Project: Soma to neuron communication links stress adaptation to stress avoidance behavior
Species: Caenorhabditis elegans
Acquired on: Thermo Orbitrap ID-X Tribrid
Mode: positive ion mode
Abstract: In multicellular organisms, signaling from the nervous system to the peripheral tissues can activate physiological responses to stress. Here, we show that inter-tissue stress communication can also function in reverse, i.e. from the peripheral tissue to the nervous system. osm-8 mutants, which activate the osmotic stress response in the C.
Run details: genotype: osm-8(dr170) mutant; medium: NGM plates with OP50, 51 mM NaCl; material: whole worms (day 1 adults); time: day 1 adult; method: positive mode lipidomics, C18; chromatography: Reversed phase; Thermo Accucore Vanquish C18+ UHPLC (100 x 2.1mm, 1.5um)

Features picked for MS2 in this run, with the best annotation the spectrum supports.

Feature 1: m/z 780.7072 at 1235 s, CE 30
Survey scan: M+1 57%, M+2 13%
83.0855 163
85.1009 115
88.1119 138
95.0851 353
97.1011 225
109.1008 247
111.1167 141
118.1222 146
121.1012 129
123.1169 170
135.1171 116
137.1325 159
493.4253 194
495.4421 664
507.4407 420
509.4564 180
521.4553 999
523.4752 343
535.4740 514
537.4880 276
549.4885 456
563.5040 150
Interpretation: Composition C48H94NO6+; not identified further. Class: Glycerolipids. Confidence 1.00.
Assigned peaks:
m/z 83.0855 C6H11+
m/z 85.1009 C6H13+
m/z 95.0851 C7H11+
m/z 97.1011 C7H13+
m/z 109.1008 C8H13+
m/z 111.1167 C8H15+
m/z 121.1012 C9H13+
m/z 123.1169 C9H15+
m/z 135.1171 C10H15+
m/z 137.1325 C10H17+
m/z 493.4253 C31H57O4+
m/z 507.4407 C32H59O4+
m/z 509.4564 C32H61O4+
m/z 521.4553 C33H61O4+
m/z 537.4880 C34H65O4+
m/z 563.5040 C36H67O4+

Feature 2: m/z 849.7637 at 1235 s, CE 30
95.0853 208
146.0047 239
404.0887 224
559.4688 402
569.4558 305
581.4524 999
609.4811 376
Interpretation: Composition C52H101N2O6+; not identified further. This ion alone may not settle the call. Confidence 0.92.
Assigned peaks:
m/z 95.0853 C7H11+
m/z 581.4524 C33H61N2O6+
m/z 609.4811 C35H65N2O6+

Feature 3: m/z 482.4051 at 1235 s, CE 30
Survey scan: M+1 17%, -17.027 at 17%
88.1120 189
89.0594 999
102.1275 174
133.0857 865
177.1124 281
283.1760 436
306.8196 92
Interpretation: Ion C25H56NO7+, likely [M+NH4]+ of C25H52O7; structure open. Confidence 0.93.
Ranked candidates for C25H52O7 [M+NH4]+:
28% CCCCCCCCCCCCCOCCOCCOCCOCCOCCOCCO
6% CCCCCCCCCCCC(C)OCCOCCOCCOCCOCCOCCO (in silico)
66% not listed

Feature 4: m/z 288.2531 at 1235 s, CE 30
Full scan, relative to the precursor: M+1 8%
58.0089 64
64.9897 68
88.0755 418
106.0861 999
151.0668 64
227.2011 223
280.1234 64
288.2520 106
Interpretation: [M+H]+ of C16H33NO3: Lauryl diethanolamide, CCCCCCCCCCCC(=O)N(CCO)CCO, or an isomer much like it. Class: Fatty Acyls. Confidence 0.98.
Ranked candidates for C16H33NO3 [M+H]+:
16% Lauryl diethanolamide, CCCCCCCCCCCC(=O)N(CCO)CCO
84% not listed
Assigned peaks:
m/z 88.0755 C4H10NO+
m/z 106.0861 C4H12NO2+
m/z 227.2011 C14H27O2+
m/z 288.2520 precursor

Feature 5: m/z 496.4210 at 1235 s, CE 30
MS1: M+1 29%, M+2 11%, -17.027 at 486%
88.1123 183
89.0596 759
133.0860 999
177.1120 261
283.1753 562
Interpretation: Ion C26H58NO7+, likely [M+NH4]+ of C26H54O7; structure open. Confidence 0.91.
Ranked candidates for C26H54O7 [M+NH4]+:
30% 3,6,9,12,15,18-Hexaoxadotriacontan-1-ol, CCCCCCCCCCCCCCOCCOCCOCCOCCOCCOCCO
7% CCCCCCCCCCCCC(C)OCCOCCOCCOCCOCCOCCO (in silico)
63% not listed
Assigned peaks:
m/z 283.1753 C12H27O7+

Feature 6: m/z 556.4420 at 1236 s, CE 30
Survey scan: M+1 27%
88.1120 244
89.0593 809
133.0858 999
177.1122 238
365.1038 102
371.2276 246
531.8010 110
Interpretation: Composition C28H62NO9+; not identified further. Confidence 1.00.
Assigned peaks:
m/z 89.0593 C4H9O2+
m/z 133.0858 C6H13O3+
m/z 177.1122 C8H17O4+
m/z 371.2276 C16H35O9+

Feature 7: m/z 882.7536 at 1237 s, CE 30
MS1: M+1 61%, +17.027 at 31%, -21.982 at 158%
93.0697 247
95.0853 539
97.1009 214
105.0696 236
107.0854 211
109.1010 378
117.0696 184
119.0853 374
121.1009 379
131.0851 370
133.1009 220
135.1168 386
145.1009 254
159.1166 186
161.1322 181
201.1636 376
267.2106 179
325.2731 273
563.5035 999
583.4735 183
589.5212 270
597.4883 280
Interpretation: Composition C56H100NO6+; not identified further. Confidence 0.99.
Assigned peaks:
m/z 93.0697 C7H9+
m/z 95.0853 C7H11+
m/z 97.1009 C7H13+
m/z 105.0696 C8H9+
m/z 107.0854 C8H11+
m/z 109.1010 C8H13+
m/z 117.0696 C9H9+
m/z 119.0853 C9H11+
m/z 121.1009 C9H13+
m/z 131.0851 C10H11+
m/z 133.1009 C10H13+
m/z 135.1168 C10H15+
m/z 145.1009 C11H13+
m/z 159.1166 C12H15+
m/z 161.1322 C12H17+
m/z 201.1636 C15H21+
m/z 267.2106 C20H27+
m/z 325.2731 C20H37O3+
m/z 563.5035 C36H67O4+
m/z 589.5212 C41H67NO+•
m/z 597.4883 C39H65O4+

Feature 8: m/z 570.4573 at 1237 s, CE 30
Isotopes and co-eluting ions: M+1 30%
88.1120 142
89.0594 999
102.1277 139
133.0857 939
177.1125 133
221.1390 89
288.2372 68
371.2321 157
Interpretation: Ion C29H64NO9+, likely [M+NH4]+ of C29H60O9; structure open. Confidence 0.94.
Ranked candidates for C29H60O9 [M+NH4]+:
26% CCCCCCCCCCCC(C)OCCOCCOCCOCCOCCOCCOCCOCCO
14% CCCCCCCCCCCCCOCCOCCOCCOCCOCCOCCOCCOCCO
4% CCCCCCCCCCC(CC)OCCOCCOCCOCCOCCOCCOCCOCCO (in silico)
3% CCCCCCC(CCCCCC)OCCOCCOCCOCCOCCOCCOCCOCCO (in silico)
53% not listed
Assigned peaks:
m/z 89.0594 C4H9O2+
m/z 133.0857 C6H13O3+
m/z 177.1125 C8H17O4+

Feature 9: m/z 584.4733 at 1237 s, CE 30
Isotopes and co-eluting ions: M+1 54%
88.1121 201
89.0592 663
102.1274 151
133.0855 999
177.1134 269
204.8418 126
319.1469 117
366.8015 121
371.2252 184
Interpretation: Composition C30H66NO9+; not identified further. Class: Organooxygen compounds. Confidence 0.97.
Assigned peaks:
m/z 89.0592 C4H9O2+
m/z 133.0855 C6H13O3+

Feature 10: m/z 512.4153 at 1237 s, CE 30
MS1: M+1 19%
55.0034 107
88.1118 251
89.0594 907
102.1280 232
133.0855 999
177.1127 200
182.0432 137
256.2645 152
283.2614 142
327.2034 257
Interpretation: Composition C26H58NO8+; not identified further. Confidence 0.99.
Assigned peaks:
m/z 89.0594 C4H9O2+
m/z 133.0855 C6H13O3+
m/z 177.1127 C8H17O4+

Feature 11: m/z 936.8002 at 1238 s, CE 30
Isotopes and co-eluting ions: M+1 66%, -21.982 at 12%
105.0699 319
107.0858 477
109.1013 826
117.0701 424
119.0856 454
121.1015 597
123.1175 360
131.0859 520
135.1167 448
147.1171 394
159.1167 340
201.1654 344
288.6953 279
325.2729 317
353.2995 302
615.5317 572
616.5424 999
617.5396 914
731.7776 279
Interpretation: Composition C60H106NO6+; not identified further. Confidence 0.99.
Assigned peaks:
m/z 105.0699 C8H9+
m/z 107.0858 C8H11+
m/z 109.1013 C8H13+
m/z 117.0701 C9H9+
m/z 119.0856 C9H11+
m/z 121.1015 C9H13+
m/z 123.1175 C9H15+
m/z 131.0859 C10H11+
m/z 135.1167 C10H15+
m/z 147.1171 C11H15+
m/z 159.1167 C12H15+
m/z 325.2729 C20H37O3+
m/z 615.5317 C40H71O4+
m/z 616.5424 C43H70NO+

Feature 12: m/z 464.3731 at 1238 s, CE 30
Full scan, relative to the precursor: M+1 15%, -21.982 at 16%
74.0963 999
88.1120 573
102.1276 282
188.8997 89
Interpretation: Composition C28H50NO4+; not identified further. Confidence 0.98.
Assigned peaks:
m/z 74.0963 C4H12N+
m/z 88.1120 C5H14N+
m/z 102.1276 C6H16N+

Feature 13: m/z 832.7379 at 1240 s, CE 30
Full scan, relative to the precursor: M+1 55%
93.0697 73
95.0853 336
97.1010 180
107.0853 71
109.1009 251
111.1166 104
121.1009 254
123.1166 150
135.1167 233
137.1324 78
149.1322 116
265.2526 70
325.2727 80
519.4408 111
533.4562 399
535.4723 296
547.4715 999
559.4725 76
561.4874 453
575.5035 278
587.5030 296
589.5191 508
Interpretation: Level 3: TG 49:3 | C52H94O6 | [M+NH4]+. Only the total of carbons and double bonds is known.
Assigned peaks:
m/z 93.0697 C7H9+
m/z 95.0853 C7H11+
m/z 97.1010 C7H13+
m/z 107.0853 C8H11+
m/z 109.1009 C8H13+
m/z 111.1166 C8H15+
m/z 121.1009 C9H13+
m/z 123.1166 C9H15+
m/z 135.1167 C10H15+
m/z 137.1324 C10H17+
m/z 149.1322 C11H17+
m/z 265.2526 C18H33O+
m/z 325.2727 C20H37O3+
m/z 519.4408 C33H59O4+
m/z 533.4562 C34H61O4+
m/z 535.4723 C34H63O4+
m/z 547.4715 C35H63O4+
m/z 559.4725 C36H63O4+
m/z 561.4874 C36H65O4+
m/z 575.5035 C37H67O4+
m/z 587.5030 C38H67O4+
m/z 589.5191 C38H69O4+

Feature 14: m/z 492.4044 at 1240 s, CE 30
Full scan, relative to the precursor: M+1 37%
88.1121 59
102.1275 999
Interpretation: Best ion formula, uncertain: C30H54NO4+. Confidence 0.65.
Assigned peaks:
m/z 88.1121 C5H14N+
m/z 102.1275 C6H16N+

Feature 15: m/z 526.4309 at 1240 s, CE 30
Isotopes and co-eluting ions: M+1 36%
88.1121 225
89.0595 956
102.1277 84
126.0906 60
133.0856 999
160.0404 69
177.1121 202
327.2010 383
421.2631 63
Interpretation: Composition C27H60NO8+; not identified further. Class: Organooxygen compounds. Confidence 0.99.
Assigned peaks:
m/z 327.2010 C14H31O8+

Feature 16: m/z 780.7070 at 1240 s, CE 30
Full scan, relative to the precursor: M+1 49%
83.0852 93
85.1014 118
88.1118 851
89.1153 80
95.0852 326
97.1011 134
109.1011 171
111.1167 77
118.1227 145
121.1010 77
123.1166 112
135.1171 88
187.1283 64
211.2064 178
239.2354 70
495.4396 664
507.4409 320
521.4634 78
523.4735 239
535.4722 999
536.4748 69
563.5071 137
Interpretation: Composition C48H94NO6+; not identified further. Confidence 1.00.
Assigned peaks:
m/z 83.0852 C6H11+
m/z 85.1014 C6H13+
m/z 95.0852 C7H11+
m/z 97.1011 C7H13+
m/z 109.1011 C8H13+
m/z 111.1167 C8H15+
m/z 121.1010 C9H13+
m/z 123.1166 C9H15+
m/z 135.1171 C10H15+
m/z 495.4396 C31H59O4+
m/z 507.4409 C32H59O4+
m/z 535.4722 C34H63O4+

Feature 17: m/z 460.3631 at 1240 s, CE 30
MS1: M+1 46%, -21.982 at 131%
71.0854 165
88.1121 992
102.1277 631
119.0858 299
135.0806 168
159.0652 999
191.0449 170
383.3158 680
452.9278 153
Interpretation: Composition C25H50NO6+; not identified further. Confidence 0.96.
Assigned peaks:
m/z 71.0854 C5H11+
m/z 119.0858 C9H11+
m/z 135.0806 C9H11O+
m/z 159.0652 C7H11O4+
m/z 383.3158 C23H43O4+

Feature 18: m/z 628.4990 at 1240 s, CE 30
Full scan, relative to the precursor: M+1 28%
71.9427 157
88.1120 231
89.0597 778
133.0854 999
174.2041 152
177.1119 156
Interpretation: Composition C32H70NO10+; not identified further. Confidence 0.96.
Assigned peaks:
m/z 89.0597 C4H9O2+
m/z 133.0854 C6H13O3+
m/z 177.1119 C8H17O4+

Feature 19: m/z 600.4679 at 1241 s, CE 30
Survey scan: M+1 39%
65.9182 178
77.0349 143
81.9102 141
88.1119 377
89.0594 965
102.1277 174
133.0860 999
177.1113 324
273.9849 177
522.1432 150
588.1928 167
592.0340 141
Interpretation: Composition C30H66NO10+; not identified further. Confidence 0.90.
Assigned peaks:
m/z 89.0594 C4H9O2+
m/z 133.0860 C6H13O3+
m/z 177.1113 C8H17O4+

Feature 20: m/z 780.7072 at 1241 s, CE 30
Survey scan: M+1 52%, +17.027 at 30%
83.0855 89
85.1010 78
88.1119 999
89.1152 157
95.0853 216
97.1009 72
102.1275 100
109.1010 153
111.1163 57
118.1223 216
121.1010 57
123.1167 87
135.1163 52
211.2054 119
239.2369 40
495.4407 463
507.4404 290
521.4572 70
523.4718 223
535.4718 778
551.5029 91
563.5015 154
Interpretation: Composition C48H94NO6+; not identified further. Confidence 1.00.
Assigned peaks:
m/z 83.0855 C6H11+
m/z 85.1010 C6H13+
m/z 95.0853 C7H11+
m/z 97.1009 C7H13+
m/z 109.1010 C8H13+
m/z 111.1163 C8H15+
m/z 121.1010 C9H13+
m/z 123.1167 C9H15+
m/z 135.1163 C10H15+
m/z 211.2054 C14H27O+
m/z 239.2369 C16H31O+
m/z 495.4407 C31H59O4+
m/z 507.4404 C32H59O4+
m/z 523.4718 C33H63O4+
m/z 535.4718 C34H63O4+
m/z 551.5029 C35H67O4+
m/z 563.5015 C36H67O4+
